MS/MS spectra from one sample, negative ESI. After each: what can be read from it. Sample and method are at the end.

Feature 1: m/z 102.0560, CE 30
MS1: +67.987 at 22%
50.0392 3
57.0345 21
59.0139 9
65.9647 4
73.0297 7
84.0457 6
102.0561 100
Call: Ion formula C4H8NO2-; adduct and structure open. Retention time: 6.4 min.
Assigned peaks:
57.0345 = C3H5O- (loss of CH3NO)
59.0139 = C2H3O2- (loss of C2H5N)
73.0297 = C3H5O2- (loss of CH3N)
84.0457 = C4H6NO- (loss of H2O)
102.0561 = C4H8NO2- precursor

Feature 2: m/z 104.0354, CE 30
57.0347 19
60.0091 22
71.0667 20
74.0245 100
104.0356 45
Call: Ion C3H6NO3-, likely [M-H]- of C3H7NO3; structure open. Retention time: 6.5 min.
Chance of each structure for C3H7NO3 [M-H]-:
43% SERINE, NC(CO)C(=O)O
57% something else
Assigned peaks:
60.0091 = CH2NO2- (loss of C2H4O)
74.0245 = C2H4NO2- (loss of CH2O)
104.0356 = C3H6NO3- precursor

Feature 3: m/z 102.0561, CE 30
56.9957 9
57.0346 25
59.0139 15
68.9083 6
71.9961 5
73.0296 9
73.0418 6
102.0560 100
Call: Ion C4H8NO2-, likely [M-H]- of C4H9NO2; structure open. Retention time: 6.5 min.
Chance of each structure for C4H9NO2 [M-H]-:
15% gamma-Aminobutyric acid, NCCCC(=O)O
6% 2-hydroxybutanamide, CCC(O)C(N)=O
79% something else
Assigned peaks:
57.0346 = C3H5O- (loss of CH3NO)
59.0139 = C2H3O2- (loss of C2H5N)
73.0296 = C3H5O2- (loss of CH3N)
102.0560 = C4H8NO2- precursor

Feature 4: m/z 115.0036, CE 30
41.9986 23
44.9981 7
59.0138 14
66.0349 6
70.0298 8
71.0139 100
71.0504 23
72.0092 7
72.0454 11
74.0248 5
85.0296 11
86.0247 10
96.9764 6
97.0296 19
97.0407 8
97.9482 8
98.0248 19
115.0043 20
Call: Ion formula C4H3O4-; adduct and structure open. Retention time: 6.3 min.
Assigned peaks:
44.9981 = CHO2- (loss of C3H2O2)
59.0138 = C2H3O2- (loss of C2O2)
71.0139 = C3H3O2- (loss of CO2)
115.0043 = C4H3O4- precursor

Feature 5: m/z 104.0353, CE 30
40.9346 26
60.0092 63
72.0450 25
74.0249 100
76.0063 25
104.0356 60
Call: Ion C3H6NO3-, likely [M-H]- of C3H7NO3; structure open. Retention time: 6.4 min.
Chance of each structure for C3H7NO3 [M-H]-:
37% SERINE, NC(CO)C(=O)O
4% 2,3-dihydroxypropanamide, NC(=O)C(O)CO
59% something else
Assigned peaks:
60.0092 = CH2NO2- (loss of C2H4O)
74.0249 = C2H4NO2- (loss of CH2O)
104.0356 = C3H6NO3- precursor

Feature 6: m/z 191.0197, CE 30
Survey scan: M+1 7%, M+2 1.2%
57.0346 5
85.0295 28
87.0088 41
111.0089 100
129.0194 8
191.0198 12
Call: C6H8O7, seen as [M-H]-. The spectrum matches Citric acid, C(=O)(O)C(O)(CC(=O)O)CC(=O)O (MSI level 2). (Organic acids and derivatives > Carboxylic acids and derivatives). Retention time: 6.5 min.
Assigned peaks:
57.0346 = C3H5O-
85.0295 = C4H5O2-
87.0088 = C3H3O3-
111.0089 = C5H3O3- (loss of CH4O4)
129.0194 = C5H5O4- (loss of CH2O3)
191.0198 = C6H7O7- precursor

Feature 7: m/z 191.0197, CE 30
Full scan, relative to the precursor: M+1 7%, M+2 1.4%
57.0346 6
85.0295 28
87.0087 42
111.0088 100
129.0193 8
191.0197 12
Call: Level 2: Citric acid | C6H8O7 | [M-H]- | OC(=O)CC(O)(CC(=O)O)C(=O)O. Retention time: 6.3 min.
Assigned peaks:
57.0346 = C3H5O-
85.0295 = C4H5O2-
87.0087 = C3H3O3-
111.0088 = C5H3O3- (loss of CH4O4)
129.0193 = C5H5O4- (loss of CH2O3)
191.0197 = C6H7O7- precursor

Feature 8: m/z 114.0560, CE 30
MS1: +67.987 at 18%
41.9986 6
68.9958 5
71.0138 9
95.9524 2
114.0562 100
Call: Ion formula C5H8NO2-; adduct and structure open. Retention time: 6.4 min.
Assigned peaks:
41.9986 = CNO- (loss of C4H8O)
71.0138 = C3H3O2- (loss of C2H5N)
114.0562 = C5H8NO2- precursor

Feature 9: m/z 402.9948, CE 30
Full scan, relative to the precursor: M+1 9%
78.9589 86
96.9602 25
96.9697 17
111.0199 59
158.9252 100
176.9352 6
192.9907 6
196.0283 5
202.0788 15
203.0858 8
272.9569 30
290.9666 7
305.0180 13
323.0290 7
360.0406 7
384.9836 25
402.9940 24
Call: Uridine 5'-diphosphate, C9H14N2O12P2, [M-H]-, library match (level 2). SMILES O=c1ccn(C2OC(COP(=O)(O)OP(=O)(O)O)C(O)C2O)c(=O)[nH]1. Belongs to Nucleosides, nucleotides, and analogues > Pyrimidine nucleotides. Retention time: 6.3 min.
Assigned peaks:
78.9589 = O3P- metaphosphate
96.9697 = H2O4P- dihydrogen phosphate
111.0199 = C4H3N2O2- (piece *n1ccc(=O)[nH]c1=O)
192.9907 = C5H6O6P-
272.9569 = C5H7O9P2-
290.9666 = C7H4N2O9P-
305.0180 = C9H10N2O8P- (piece *P(=O)(O)OCC1OC(n2ccc(=O)[nH]c2=O)C(O)C1O)
323.0290 = C9H12N2O9P- (piece *OP(=O)(O)OCC1OC(n2ccc(=O)[nH]c2=O)C(O)C1O)
384.9836 = C9H11N2O11P2- (loss of H2O)
402.9940 = C9H13N2O12P2- precursor

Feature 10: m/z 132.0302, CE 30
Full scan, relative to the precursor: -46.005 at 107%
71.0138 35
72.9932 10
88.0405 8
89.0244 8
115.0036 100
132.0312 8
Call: Ion formula C4H6NO4-; adduct and structure open. Likely class: Carboxylic acids and derivatives. Retention time: 6.5 min.
Assigned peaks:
71.0138 = C3H3O2- (loss of CH3NO2)
72.9932 = C2HO3- (loss of C2H5NO)
88.0405 = C3H6NO2- (loss of CO2)
89.0244 = C3H5O3- (loss of HNCO)
115.0036 = C4H3O4- (loss of NH3)
132.0312 = C4H6NO4- precursor

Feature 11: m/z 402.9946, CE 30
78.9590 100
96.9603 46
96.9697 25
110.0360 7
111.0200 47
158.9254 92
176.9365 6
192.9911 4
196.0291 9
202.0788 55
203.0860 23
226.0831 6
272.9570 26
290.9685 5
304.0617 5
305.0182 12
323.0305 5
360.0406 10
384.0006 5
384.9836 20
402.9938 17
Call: [M-H]- of C9H14N2O12P2: Uridine 5'-diphosphate, O=c1ccn(C2OC(COP(=O)(O)OP(=O)(O)O)C(O)C2O)c(=O)[nH]1, or an isomer much like it. Likely class: Pyrimidine nucleotides. Retention time: 6.4 min.
Chance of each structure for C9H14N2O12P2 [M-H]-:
26% Uridine 5'-diphosphate, O=c1ccn(C2OC(COP(=O)(O)OP(=O)(O)O)C(O)C2O)c(=O)[nH]1
74% something else
Assigned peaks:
78.9590 = O3P-
96.9697 = H2O4P-
111.0200 = C4H3N2O2-
192.9911 = C5H6O6P-
272.9570 = C5H7O9P2-
290.9685 = C5H9O10P2-
305.0182 = C9H10N2O8P- (loss of H3PO4)
384.9836 = C9H11N2O11P2- (loss of H2O)
402.9938 = C9H13N2O12P2- precursor

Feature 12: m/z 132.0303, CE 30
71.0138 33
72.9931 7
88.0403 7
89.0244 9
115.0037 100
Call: Ion formula C4H6NO4-; adduct and structure open. Likely class: Carboxylic acids and derivatives. Retention time: 6.4 min.
Assigned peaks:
71.0138 = C3H3O2- (loss of CH3NO2)
72.9931 = C2HO3- (loss of C2H5NO)
88.0403 = C3H6NO2- (loss of CO2)
89.0244 = C3H5O3- (loss of HNCO)
115.0037 = C4H3O4- (loss of NH3)

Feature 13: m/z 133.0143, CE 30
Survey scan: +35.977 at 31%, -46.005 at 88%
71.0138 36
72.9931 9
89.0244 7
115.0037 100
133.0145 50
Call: Neutral formula C4H6O5 ([M-H]-); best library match Malic acid, SMILES OC(=O)CC(O)C(=O)O. Retention time: 6.4 min.
Assigned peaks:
71.0138 = C3H3O2- (loss of CH2O3)
72.9931 = C2HO3- (loss of C2H4O2)
89.0244 = C3H5O3- (loss of CO2)
115.0037 = C4H3O4- (loss of H2O)
133.0145 = C4H5O5- precursor

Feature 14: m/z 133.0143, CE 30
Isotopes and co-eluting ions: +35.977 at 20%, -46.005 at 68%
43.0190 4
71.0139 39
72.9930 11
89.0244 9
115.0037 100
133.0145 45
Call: Neutral formula C4H6O5 ([M-H]-); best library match Malic acid, SMILES O=C(O)CC(O)C(=O)O. Retention time: 6.3 min.
Assigned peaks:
43.0190 = C2H3O- (loss of C2H2O4)
71.0139 = C3H3O2- (loss of CH2O3)
72.9930 = C2HO3- (loss of C2H4O2)
89.0244 = C3H5O3- (loss of CO2)
115.0037 = C4H3O4- (loss of H2O)
133.0145 = C4H5O5- precursor

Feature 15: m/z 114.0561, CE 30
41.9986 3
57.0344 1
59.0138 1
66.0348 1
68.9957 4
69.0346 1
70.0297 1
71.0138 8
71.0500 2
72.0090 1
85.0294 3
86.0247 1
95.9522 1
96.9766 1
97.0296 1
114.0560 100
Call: Ion formula C5H8NO2-; adduct and structure open. Retention time: 6.3 min.
Assigned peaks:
41.9986 = CNO- (loss of C4H8O)
57.0344 = C3H5O- (loss of C2H3NO)
59.0138 = C2H3O2- (loss of C3H5N)
66.0348 = C4H4N- (loss of CH4O2)
69.0346 = C4H5O- (loss of CH3NO)
70.0297 = C3H4NO- (loss of C2H4O)
71.0138 = C3H3O2- (loss of C2H5N)
71.0500 = C4H7O- (loss of HNCO)
72.0090 = C2H2NO2- (loss of C3H6)
85.0294 = C4H5O2- (loss of CH3N)
86.0247 = C3H4NO2- (loss of C2H4)
97.0296 = C5H5O2- (loss of NH3)
114.0560 = C5H8NO2- precursor

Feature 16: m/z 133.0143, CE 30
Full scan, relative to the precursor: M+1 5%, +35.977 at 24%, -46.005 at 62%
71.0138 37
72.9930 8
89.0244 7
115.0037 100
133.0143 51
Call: Ion formula C4H5O5-; adduct and structure open. Likely class: Hydroxy acids and derivatives. May be an in-source fragment. Retention time: 6.5 min.
Assigned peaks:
71.0138 = C3H3O2- (loss of CH2O3)
72.9930 = C2HO3- (loss of C2H4O2)
89.0244 = C3H5O3- (loss of CO2)
115.0037 = C4H3O4- (loss of H2O)
133.0143 = C4H5O5- precursor

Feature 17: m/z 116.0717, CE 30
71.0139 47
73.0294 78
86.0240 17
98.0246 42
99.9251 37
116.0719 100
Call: Ion C5H10NO2-, likely [M-H]- of C5H11NO2; structure open. Retention time: 6.4 min.
Assigned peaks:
71.0139 = C3H3O2- (loss of C2H7N)
73.0294 = C3H5O2- (loss of C2H5N)
86.0240 = C3H4NO2- (loss of C2H6)
116.0719 = C5H10NO2- precursor

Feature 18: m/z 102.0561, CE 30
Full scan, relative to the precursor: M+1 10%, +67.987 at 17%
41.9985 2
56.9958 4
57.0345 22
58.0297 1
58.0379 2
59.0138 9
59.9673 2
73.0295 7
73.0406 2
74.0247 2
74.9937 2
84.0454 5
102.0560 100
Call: Ion formula C4H8NO2-; adduct and structure open. Retention time: 6.3 min.
Assigned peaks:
41.9985 = CNO- (loss of C3H8O)
57.0345 = C3H5O- (loss of CH3NO)
58.0297 = C2H4NO- (loss of C2H4O)
59.0138 = C2H3O2- (loss of C2H5N)
73.0295 = C3H5O2- (loss of CH3N)
74.0247 = C2H4NO2- (loss of C2H4)
84.0454 = C4H6NO- (loss of H2O)
102.0560 = C4H8NO2- precursor

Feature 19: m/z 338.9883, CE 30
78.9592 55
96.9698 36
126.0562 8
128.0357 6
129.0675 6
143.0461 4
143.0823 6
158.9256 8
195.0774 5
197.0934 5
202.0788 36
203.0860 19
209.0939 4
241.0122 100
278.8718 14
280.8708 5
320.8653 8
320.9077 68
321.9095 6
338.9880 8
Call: Ion formula C6H13O12P2-; adduct and structure open. Retention time: 6.5 min.
Assigned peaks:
78.9592 = O3P-
96.9698 = H2O4P-
241.0122 = C6H10O8P- (loss of H3PO4)
338.9880 = C6H13O12P2- precursor

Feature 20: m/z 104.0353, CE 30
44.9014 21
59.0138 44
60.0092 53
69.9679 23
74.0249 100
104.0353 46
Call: Ion C3H6NO3-, likely [M-H]- of C3H7NO3; structure open. Retention time: 6.3 min.
Chance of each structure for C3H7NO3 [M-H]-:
10% N,2-dihydroxy-N-methylacetamide, CN(O)C(=O)CO (in silico)
10% SERINE, NC(CO)C(=O)O
3% 3-(hydroxyamino)propanoic acid, O=C(O)CCNO
77% something else
Assigned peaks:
59.0138 = C2H3O2- (loss of CH3NO)
60.0092 = CH2NO2- (loss of C2H4O)
74.0249 = C2H4NO2- (loss of CH2O)
104.0353 = C3H6NO3- precursor

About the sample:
Instrument: Thermo Orbitrap Exploris 120
Study design: Untargeted metabolomics of wild-type and CRISPR TIGAR-knockout HT-29 Cl.16E goblet-like colon cells grown in bicarbonate-free DMEM with dialyzed serum. The design compares knockout with wild type, three biological replicates each, to see effects on the pentose phosphate pathway.
Run details: run type: pooled QC; material: Tumor cells; chromatography: HILIC; ACQUITY UPLC BEH Amide (150 x 2.1 mm, 1.7 μm)
Study: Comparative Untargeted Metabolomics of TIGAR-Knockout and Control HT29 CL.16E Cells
